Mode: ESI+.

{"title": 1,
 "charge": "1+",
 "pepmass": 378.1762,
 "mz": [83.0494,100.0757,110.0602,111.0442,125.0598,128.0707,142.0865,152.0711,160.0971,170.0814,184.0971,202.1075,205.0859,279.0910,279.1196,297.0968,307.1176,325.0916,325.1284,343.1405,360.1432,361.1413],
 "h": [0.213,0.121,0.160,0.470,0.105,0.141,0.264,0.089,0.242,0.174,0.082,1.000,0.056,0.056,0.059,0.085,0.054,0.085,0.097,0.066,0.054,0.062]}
Tentative composition C16H28NO9+. Confidence 0.75. Eluted at 225 s.
Peak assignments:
- 83.0494 = C5H7O+
- 100.0757 = C5H10NO+
- 110.0602 = C6H8NO+
- 111.0442 = C6H7O2+
- 125.0598 = C7H9O2+
- 128.0707 = C6H10NO2+
- 142.0865 = C7H12NO2+
- 152.0711 = C8H10NO2+
- 160.0971 = C7H14NO3+
- 170.0814 = C8H12NO3+
- 184.0971 = C9H14NO3+ (C7H14O6 lost)
- 202.1075 = C9H16NO4+ (C7H12O5 lost)
- 205.0859 = C12H13O3+ (C4H15NO6 lost)
- 297.0968 = C14H17O7+ (C2H11NO2 lost)
- 307.1176 = C16H19O6+ (H9NO3 lost)
- 325.1284 = C16H21O7+ (2 H2O + NH3 lost)

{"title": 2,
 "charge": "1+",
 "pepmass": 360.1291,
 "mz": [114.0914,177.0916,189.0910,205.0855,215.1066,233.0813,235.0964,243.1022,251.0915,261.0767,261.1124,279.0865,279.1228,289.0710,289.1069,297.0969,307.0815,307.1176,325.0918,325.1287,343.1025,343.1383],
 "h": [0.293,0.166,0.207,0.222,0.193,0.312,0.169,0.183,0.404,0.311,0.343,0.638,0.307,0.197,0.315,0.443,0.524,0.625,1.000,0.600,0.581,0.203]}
Composition C15H22NO9+; not identified further. Confidence 0.99. Eluted at 165 s.
Peak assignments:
- 177.0916 = C11H13O2+ (C4H9NO7 lost)
- 189.0910 = C12H13O2+ (C3H9NO7 lost)
- 205.0855 = C12H13O3+ (C3H9NO6 lost)
- 215.1066 = C14H15O2+ (CH7NO7 lost)
- 233.0813 = C13H13O4+ (C2H9NO5 lost)
- 235.0964 = C13H15O4+ (C2H7NO5 lost)
- 251.0915 = C13H15O5+ (C2H7NO4 lost)
- 261.0767 = C14H13O5+ (CH9NO4 lost)
- 279.0865 = C14H15O6+ (CH7NO3 lost)
- 289.0710 = C15H13O6+ (H9NO3 lost)
- 297.0969 = C14H17O7+ (CH5NO2 lost)
- 307.0815 = C15H15O7+ (2 H2O + NH3 lost)
- 325.0918 = C15H17O8+ (H2O + NH3 lost)
- 343.1025 = C15H19O9+ (NH3 lost)

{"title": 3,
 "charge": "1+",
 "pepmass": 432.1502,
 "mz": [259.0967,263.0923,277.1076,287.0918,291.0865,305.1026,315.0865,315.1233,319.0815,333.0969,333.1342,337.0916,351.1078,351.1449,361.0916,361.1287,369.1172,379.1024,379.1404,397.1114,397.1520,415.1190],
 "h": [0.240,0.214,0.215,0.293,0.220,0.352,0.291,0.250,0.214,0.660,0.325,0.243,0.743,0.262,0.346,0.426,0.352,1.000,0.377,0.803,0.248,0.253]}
Ion C18H26NO11+, likely [M+NH4]+ of C18H22O11; structure open. Confidence 0.91. Eluted at 184 s.
Peak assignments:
- 259.0967 = C15H15O4+ (C3H11NO7 lost)
- 263.0923 = C14H15O5+ (C4H11NO6 lost)
- 277.1076 = C15H17O5+ (C3H9NO6 lost)
- 287.0918 = C16H15O5+ (C2H11NO6 lost)
- 291.0865 = C15H15O6+ (C3H11NO5 lost)
- 305.1026 = C16H17O6+ (C2H9NO5 lost)
- 315.0865 = C17H15O6+ (CH11NO5 lost)
- 319.0815 = C16H15O7+ (C2H11NO4 lost)
- 333.0969 = C17H17O7+ (CH9NO4 lost)
- 337.0916 = C16H17O8+ (C2H9NO3 lost)
- 351.1078 = C17H19O8+ (CH7NO3 lost)
- 361.0916 = C18H17O8+ (H9NO3 lost)
- 379.1024 = C18H19O9+ (2 H2O + NH3 lost)

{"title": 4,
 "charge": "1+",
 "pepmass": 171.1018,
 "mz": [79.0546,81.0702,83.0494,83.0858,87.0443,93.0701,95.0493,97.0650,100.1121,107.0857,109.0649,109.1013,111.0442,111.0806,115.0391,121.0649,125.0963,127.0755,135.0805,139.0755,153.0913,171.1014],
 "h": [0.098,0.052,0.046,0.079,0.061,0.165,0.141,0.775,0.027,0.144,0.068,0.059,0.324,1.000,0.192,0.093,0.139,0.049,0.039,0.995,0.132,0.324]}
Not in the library, but it fragments like Methyl jasmonate (CCC=CCC1C(=O)CCC1CC(=O)OC) offset by -54.0470 = -C4H6. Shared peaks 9, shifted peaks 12. Likely C9H14O3, observed as [M+H]+. The scaffold is a hypothesis. Eluted at 228 s.
Peak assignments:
- 79.0546 = C6H7+ (C3H8O3 lost)
- 81.0702 = C6H9+ (C3H6O3 lost)
- 83.0494 = C5H7O+ (C4H8O2 lost)
- 83.0858 = C6H11+ (C3H4O3 lost)
- 93.0701 = C7H9+ (C2H6O3 lost)
- 95.0493 = C6H7O+ (C3H8O2 lost)
- 97.0650 = C6H9O+ (C3H6O2 lost)
- 107.0857 = C8H11+ (CH2O2 + H2O lost)
- 109.0649 = C7H9O+ (C2H6O2 lost)
- 109.1013 = C8H13+ (CH2O3 lost)
- 111.0442 = C6H7O2+ (C3H8O lost)
- 111.0806 = C7H11O+ (C2H4O2 lost)
- 115.0391 = C5H7O3+ (C4H8 lost)
- 121.0649 = C8H9O+ (CH6O2 lost)
- 135.0805 = C9H11O+ (2 H2O lost)
- 139.0755 = C8H11O2+ (CH4O lost)
- 153.0913 = C9H13O2+ (H2O lost)
- 171.1014 = precursor

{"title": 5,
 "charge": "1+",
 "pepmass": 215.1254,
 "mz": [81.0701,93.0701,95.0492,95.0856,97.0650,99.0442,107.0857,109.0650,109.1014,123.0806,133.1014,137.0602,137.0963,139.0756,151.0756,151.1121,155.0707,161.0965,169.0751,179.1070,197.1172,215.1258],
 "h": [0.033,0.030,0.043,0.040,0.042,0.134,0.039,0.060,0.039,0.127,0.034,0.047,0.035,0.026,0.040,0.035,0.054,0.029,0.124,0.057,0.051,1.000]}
Ion C9H20NaO4+, likely [M+Na]+ of C9H20O4; structure open. Class: Organooxygen compounds. Another ion of the same compound would help confirm this. Confidence 0.91. Eluted at 204 s.
Peak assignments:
- 81.0701 = C6H9+ (C3H11NaO4 lost)
- 93.0701 = C7H9+ (C2H11NaO4 lost)
- 95.0492 = C6H7O+ (C3H13NaO3 lost)
- 95.0856 = C7H11+ (C2H9NaO4 lost)
- 97.0650 = C6H9O+ (C3H11NaO3 lost)
- 99.0442 = C5H7O2+ (C4H13NaO2 lost)
- 107.0857 = C8H11+ (CH9NaO4 lost)
- 109.0650 = C7H9O+ (C2H11NaO3 lost)
- 109.1014 = C8H13+ (CH7NaO4 lost)
- 123.0806 = C8H11O+ (CH9NaO3 lost)
- 137.0963 = C9H13O+ (H7NaO3 lost)
- 215.1258 = precursor

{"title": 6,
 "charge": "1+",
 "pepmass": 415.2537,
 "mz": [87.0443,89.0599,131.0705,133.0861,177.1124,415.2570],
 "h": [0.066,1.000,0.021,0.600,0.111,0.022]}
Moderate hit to Nonaethylene glycol, OCCOCCOCCOCCOCCOCCOCCOCCOCCO; C18H38O10 as [M+H]+. The formula is firmer than the structure. Compound class: Organic oxygen compounds > Organooxygen compounds. Eluted at 234 s.
Peak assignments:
- 87.0443 = C4H7O2+
- 89.0599 = C4H9O2+
- 131.0705 = C6H11O3+
- 133.0861 = C6H13O3+
- 177.1124 = C8H17O4+
- 415.2570 = precursor

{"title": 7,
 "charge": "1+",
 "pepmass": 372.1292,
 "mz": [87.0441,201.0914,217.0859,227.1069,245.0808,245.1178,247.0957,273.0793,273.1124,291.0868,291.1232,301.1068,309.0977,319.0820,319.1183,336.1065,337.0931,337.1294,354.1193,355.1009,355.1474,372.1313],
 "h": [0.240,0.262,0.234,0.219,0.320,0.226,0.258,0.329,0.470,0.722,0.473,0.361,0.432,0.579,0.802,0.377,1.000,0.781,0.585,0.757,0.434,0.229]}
Composition C16H22NO9+; not identified further. Confidence 1.00. Eluted at 155 s.
Peak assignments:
- 87.0441 = C4H7O2+
- 201.0914 = C13H13O2+ (C3H9NO7 lost)
- 217.0859 = C13H13O3+ (C3H9NO6 lost)
- 227.1069 = C15H15O2+ (CH7NO7 lost)
- 245.0808 = C14H13O4+ (C2H9NO5 lost)
- 245.1178 = C15H17O3+ (CH5NO6 lost)
- 291.0868 = C15H15O6+ (CH7NO3 lost)
- 309.0977 = C15H17O7+ (CH5NO2 lost)
- 319.0820 = C16H15O7+ (2 H2O + NH3 lost)
- 337.0931 = C16H17O8+ (H2O + NH3 lost)
- 354.1193 = C16H20NO8+ (H2O lost)
- 372.1313 = precursor

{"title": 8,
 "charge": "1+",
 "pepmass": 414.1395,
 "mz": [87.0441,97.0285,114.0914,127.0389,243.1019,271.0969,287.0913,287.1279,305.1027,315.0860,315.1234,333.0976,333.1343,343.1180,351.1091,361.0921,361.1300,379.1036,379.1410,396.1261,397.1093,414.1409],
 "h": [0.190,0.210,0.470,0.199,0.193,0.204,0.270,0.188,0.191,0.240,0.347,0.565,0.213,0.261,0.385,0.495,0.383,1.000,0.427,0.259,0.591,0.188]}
Composition C18H24NO10+; not identified further. Confidence 0.96. Eluted at 166 s.
Peak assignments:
- 87.0441 = C4H7O2+
- 97.0285 = C5H5O2+
- 127.0389 = C6H7O3+
- 243.1019 = C15H15O3+ (C3H9NO7 lost)
- 271.0969 = C16H15O4+ (C2H9NO6 lost)
- 287.0913 = C16H15O5+ (C2H9NO5 lost)
- 287.1279 = C17H19O4+ (CH5NO6 lost)
- 305.1027 = C16H17O6+ (C2H7NO4 lost)
- 315.0860 = C17H15O6+ (CH9NO4 lost)
- 333.0976 = C17H17O7+ (CH7NO3 lost)
- 361.0921 = C18H17O8+ (2 H2O + NH3 lost)
- 379.1036 = C18H19O9+ (H2O + NH3 lost)
- 414.1409 = precursor

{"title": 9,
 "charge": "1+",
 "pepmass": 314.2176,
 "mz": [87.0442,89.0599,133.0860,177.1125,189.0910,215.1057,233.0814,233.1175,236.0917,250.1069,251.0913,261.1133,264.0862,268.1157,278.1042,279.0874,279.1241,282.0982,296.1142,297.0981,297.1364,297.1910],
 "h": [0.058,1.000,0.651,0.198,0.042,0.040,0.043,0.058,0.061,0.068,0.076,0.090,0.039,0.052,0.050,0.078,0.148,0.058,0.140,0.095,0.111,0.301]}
Ion C13H32NO7+, likely [M+NH4]+ of C13H28O7; structure open. Confidence 0.98. Eluted at 212 s.
Peak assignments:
- 87.0442 = C4H7O2+
- 89.0599 = C4H9O2+
- 133.0860 = C6H13O3+ (C7H19NO4 lost)
- 297.1910 = C13H29O7+ (NH3 lost)

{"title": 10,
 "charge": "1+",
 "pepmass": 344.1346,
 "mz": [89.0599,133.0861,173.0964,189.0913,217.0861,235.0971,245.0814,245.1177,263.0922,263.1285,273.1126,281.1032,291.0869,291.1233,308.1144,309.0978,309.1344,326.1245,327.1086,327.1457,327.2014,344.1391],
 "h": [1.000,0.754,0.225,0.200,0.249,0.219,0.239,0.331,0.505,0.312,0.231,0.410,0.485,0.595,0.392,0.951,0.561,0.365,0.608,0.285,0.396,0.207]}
Composition C15H22NO8+; not identified further. Confidence 1.00. Eluted at 188 s.
Peak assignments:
- 89.0599 = C4H9O2+
- 133.0861 = C6H13O3+
- 173.0964 = C12H13O+ (C3H9NO7 lost)
- 189.0913 = C12H13O2+ (C3H9NO6 lost)
- 217.0861 = C13H13O3+ (C2H9NO5 lost)
- 235.0971 = C13H15O4+ (C2H7NO4 lost)
- 245.0814 = C14H13O4+ (CH9NO4 lost)
- 263.0922 = C14H15O5+ (CH7NO3 lost)
- 281.1032 = C14H17O6+ (CH5NO2 lost)
- 291.0869 = C15H15O6+ (2 H2O + NH3 lost)
- 309.0978 = C15H17O7+ (H2O + NH3 lost)
- 326.1245 = C15H20NO7+ (H2O lost)
- 327.1086 = C15H19O8+ (NH3 lost)

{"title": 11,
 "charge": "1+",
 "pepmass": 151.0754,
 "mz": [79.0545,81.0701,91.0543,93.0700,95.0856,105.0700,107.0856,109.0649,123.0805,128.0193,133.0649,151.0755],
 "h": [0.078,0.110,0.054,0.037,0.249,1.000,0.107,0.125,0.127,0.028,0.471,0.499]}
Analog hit: 3,4-dihydroxyphenylglycol | OCC(O)c1ccc(O)c(O)c1 | [M+H-H2O]+ | delta -1.9793 | +CH2 -O. 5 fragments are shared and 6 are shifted. That gives C9H11O2+. Treat the relationship as a lead only. Eluted at 178 s.
Peak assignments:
- 79.0545 = C6H7+ (C3H4O2 lost)
- 81.0701 = C6H9+ (C3H2O2 lost)
- 91.0543 = C7H7+ (C2H4O2 lost)
- 93.0700 = C7H9+ (C2H2O2 lost)
- 95.0856 = C7H11+ (C2O2 lost)
- 105.0700 = C8H9+ (CH2O2 lost)
- 107.0856 = C8H11+ (CO2 lost)
- 109.0649 = C7H9O+ (C2H2O lost)
- 123.0805 = C8H11O+ (CO lost)
- 133.0649 = C9H9O+ (H2O lost)
- 151.0755 = precursor

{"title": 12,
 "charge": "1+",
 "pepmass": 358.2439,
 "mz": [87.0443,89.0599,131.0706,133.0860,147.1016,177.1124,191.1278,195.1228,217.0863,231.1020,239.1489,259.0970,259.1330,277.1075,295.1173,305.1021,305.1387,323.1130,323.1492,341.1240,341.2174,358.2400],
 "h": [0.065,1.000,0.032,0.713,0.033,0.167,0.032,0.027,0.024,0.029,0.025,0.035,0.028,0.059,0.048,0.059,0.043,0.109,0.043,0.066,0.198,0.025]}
Ion C15H36NO8+, likely [M+NH4]+ of C15H32O8; structure open. Class: Organooxygen compounds. Confidence 0.96. Eluted at 230 s.
Ranked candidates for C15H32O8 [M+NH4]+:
- COCCOCCOCCOCCOCCOCCOCCO (0.30)
- OCCCOCCOCCOCCOCCOCCOCCO (0.19)
- CC(O)COCCOCCOCCOCCOCCOCCO (0.17)
- CC(CO)OCCOCCOCCOCCOCCOCCO (in silico) (0.03)
- not listed (0.31)
Peak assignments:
- 87.0443 = C4H7O2+
- 89.0599 = C4H9O2+
- 133.0860 = C6H13O3+
- 177.1124 = C8H17O4+ (C7H19NO4 lost)
- 341.2174 = C15H33O8+ (NH3 lost)
- 358.2400 = precursor

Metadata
Source given for the study: environmental samples
Acquired on: Q Exactive
Sample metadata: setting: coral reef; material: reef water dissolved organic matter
Project: Moorea2021 Diel PearlJam Recharge
Tags: Coral reefs, DOM
Repository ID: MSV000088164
